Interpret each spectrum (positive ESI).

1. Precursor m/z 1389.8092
126.0611 10
204.0867 16 C8H14NO5+
205.2394 6
238.7900 9
303.3317 9
307.1761 6 C14H27O7+
321.1661 7 C13H25N2O7+
334.9034 8
366.1405 45 C14H24NO10+
366.2479 6 C17H36NO7+
367.0396 7
367.1320 8
378.7077 5
391.8597 8
414.9775 7
512.1966 100 C20H34NO14+
512.2852 8 C26H42NO9+
513.1990 32
514.2008 22
516.1220 5
522.5271 5
528.1949 19
537.5092 6
554.5179 9
555.5293 7
629.5624 7
683.5912 5
690.2399 7
716.5691 8
721.6129 8
754.5139 8
809.5756 8
842.5322 6
860.6187 7
956.4904 5 C40H78NO24+
1185.8947 7
Annotation: The ion is C66H121N2O28+. Class: Sphingolipids. RT 503 s.
Possible structures for C66H120N2O28 [M+H]+ (probability): Fuc-GA1 t18:0/16:1, CCCCCCCCCC=CCCCCC(=O)NC(COC1OC(CO)C(OC2OC(CO)C(OC3OC(CO)C(O)C(OC4OC(CO)C(O)C(O)C4OC4OC(C)C(O)C(O)C4O)C3NC(C)=O)C(O)C2O)C(O)C1O)C(O)C(O)CCCCCCCCCCCCCC 0.18 | GalGb4Cer d18:1/16:0, CCCCCCCCCCCCCC=CC(O)C(COC1OC(CO)C(OC2OC(CO)C(OC3OC(CO)C(O)C(OC4OC(CO)C(O)C(OC5OC(CO)C(O)C(O)C5O)C4NC(C)=O)C3O)C(O)C2O)C(O)C1O)NC(=O)CCCCCCCCCCCCCCC 0.10 | NOR1 d18:1/16:0, CCCCCCCCCCCCCC=CC(O)C(COC1OC(CO)C(OC2OC(CO)C(OC3OC(CO)C(O)C(OC4OC(CO)C(OC5OC(CO)C(O)C(O)C5O)C(O)C4NC(C)=O)C3O)C(O)C2O)C(O)C1O)NC(=O)CCCCCCCCCCCCCCC 0.03 | CCCCCCCCCCCCCC=CC(O)C(COC1OC(CO)C(OC2OC(CO)C(O)C(OC3OC(CO)C(OC4OC(CO)C(O)C(OC5OC(CO)C(O)C(O)C5O)C4O)C(O)C3NC(C)=O)C2O)C(O)C1O)NC(=O)CCCCCCCCCCCCCCC 0.03 | none of these 0.66

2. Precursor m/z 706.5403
111.0359 6
125.0099 5
126.0613 8
126.8636 4
135.0053 5
144.0627 5
184.0735 100 C5H15NO4P+
185.0772 9
186.0798 14
189.0088 6
196.8634 4
205.1170 7
211.0320 4
227.1226 7
235.0512 5 C12H12O3P+
304.1458 4
307.2389 4 C16H36O3P+
322.8104 4
339.2792 4
362.9118 5
371.2635 4
374.9379 4
391.2737 6
405.3083 4
422.7721 6
452.3094 5
493.4764 5 C36H61+
554.5155 7 C34H68NO4+ (loss of C4H9O4P)
555.5152 4
565.1562 5
565.5551 5 C37H73O3+ (loss of CH4NO5P)
567.3273 4
574.5370 4 C34H72NO5+ (loss of C4H5O3P)
581.9745 4
589.5178 8
706.5350 4 precursor
Annotation: [M+H]+ of PC 30:0, C38H76NO8P (rule-based lipid annotation). RT 477 s.

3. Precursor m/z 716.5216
111.1158 7 C8H15+
133.0848 9
138.9277 8
139.1129 9
149.1363 8
156.9854 9
158.9616 7
164.0057 7
173.1200 9
175.0608 8 C7H11O5+
177.1076 9
184.0735 27 C5H15NO4P+
238.1890 9
252.1339 7 C10H23NO4P+
263.2407 7
264.2381 9
267.2679 7 C18H35O+
270.9788 8
275.1239 7 C9H24O7P+
306.2792 16 C20H36NO+
307.2837 8
308.8690 7
315.2879 9 C19H39O3+
333.3529 7 C24H45+
377.2364 8
399.2733 7
457.3298 7 C22H50O7P+
467.5372 8
482.5336 20
539.5126 7
575.5059 100 C37H67O4+ (loss of C2H8NO4P)
575.6132 7
576.5076 65 C33H71NO4P+ (loss of C6H4O4)
577.5007 7
583.3244 7
695.5934 9
Annotation: The ion is C39H75NO8P+. Class: Glycerophospholipids. RT 615 s.

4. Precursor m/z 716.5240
145.9946 5
179.1154 6
184.0222 7
184.0739 100 C5H15NO4P+
189.1264 7 C13H17O+
190.1036 8
208.1430 7
208.9956 6
236.2108 5
245.0756 6
256.9601 6
258.1340 6 C12H20NO5+
265.1657 5
282.2860 9
308.2922 5
313.2751 5 C19H37O3+
317.1996 6
325.2831 7
334.2093 5
339.1549 6 C14H28O7P+
361.2251 5
367.3217 6 C23H43O3+
376.3289 9
414.1967 6
437.3353 5
438.4917 5
465.3382 6
498.4301 5
573.4796 6
575.5038 21 C37H67O4+ (loss of C2H8NO4P)
576.5070 18 C33H71NO4P+ (loss of C6H4O4)
577.5222 8 C37H69O4+ (loss of C2H6NO4P)
605.5495 5
656.4979 7 C37H71NO6P+ (loss of C2H4O2)
713.5035 8
713.7695 5
Annotation: The ion is C39H75NO8P+. Class: Glycerophospholipids. RT 571 s.

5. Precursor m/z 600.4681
109.0673 8
113.0599 8 C6H9O2+
123.1213 9
124.0870 11
126.0008 9
132.0766 8
133.0863 100 C6H13O3+
134.0894 8
135.0022 7
155.0062 15
174.9498 8
174.9682 8
177.1139 41 C11H15NO+•
178.1149 13
184.0757 9 C12H10NO+
189.1262 9 C13H17O+
190.1198 8
219.1151 10 C17H15+
221.1320 11 C17H17+
257.7762 9
287.1159 8
301.1400 12
302.0969 8
319.1651 8
319.2254 42 C20H31O3+
321.1802 11
323.2139 7
327.2059 10
335.0597 7
381.1949 8
381.2648 9
415.2483 16
415.3054 8
482.0538 9
557.1671 11
562.3289 8
Annotation: The ion is C30H66NO10+. Class: Organooxygen compounds. RT 405 s.

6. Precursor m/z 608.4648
76.8896 15
104.1077 33 C5H14NO+
105.1120 11
119.0878 12
124.9966 10
139.1172 12
178.0845 11
179.0700 11 C10H11O3+
181.1561 8
184.0729 100 C5H15NO4P+
185.0769 20
186.0770 8
188.1271 13 C9H18NO3+
201.1113 13 C10H17O4+
203.0299 12
210.0715 10
211.0926 14
217.1892 10
220.9521 10
264.2684 12 C18H34N+
267.2833 9
301.2131 11
309.2384 10
325.2111 10
327.2269 75
328.2303 23
331.2177 9
339.2205 9
344.0850 14
385.2302 10
425.3980 13 C27H53O3+ (loss of C5H14NO4P)
449.4224 12
472.4353 9 C28H58NO4+ (loss of C4H9O3P)
484.2251 11
590.4473 10
608.4630 27 precursor
Annotation: LPC 24:0, C32H66NO7P, [M+H]+; lysophosphatidylcholine by its class-specific fragments. RT 502 s.

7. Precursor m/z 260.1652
57.9868 4
69.9545 3
93.0639 5
93.0785 5
122.0982 4
124.9747 4
130.0660 3
134.0604 3
136.0748 5 C8H10NO+ (loss of C8H12O)
146.0600 4
147.0669 14 C9H9NO+•
149.0950 4
162.0534 4
166.2022 4
172.0825 4
174.0625 8
175.0633 100 C10H9NO2+•
175.1054 4
176.0681 26
177.0686 7
178.0691 3
186.0546 6
187.0631 3
188.0712 15 C11H10NO2+ (loss of C5H12)
189.0826 6
200.1067 4
202.0849 7 C12H12NO2+ (loss of C4H10)
204.1195 4
207.0636 7
214.1132 3
218.1429 3
258.1441 3
260.1650 90 precursor
Annotation: Likely formula C16H21NO2 ([M+H]+, ion C16H22NO2+). Class: Quinolines and derivatives. RT 772 s.
Possible structures for C16H21NO2 [M+H]+ (probability): 2-heptyl-3-hydroxy-4(1H)-Quinolone, CCCCCCCc1nc2ccccc2c(O)c1O 0.21 | none of these 0.79

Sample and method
Study organism: Pseudomonas aeruginosa group
Instrument: maXis
Material: sputum culture in artificial CF medium
Setting: pH 5.5
Health: cystic fibrosis
Dataset: WinCF pH Experiments
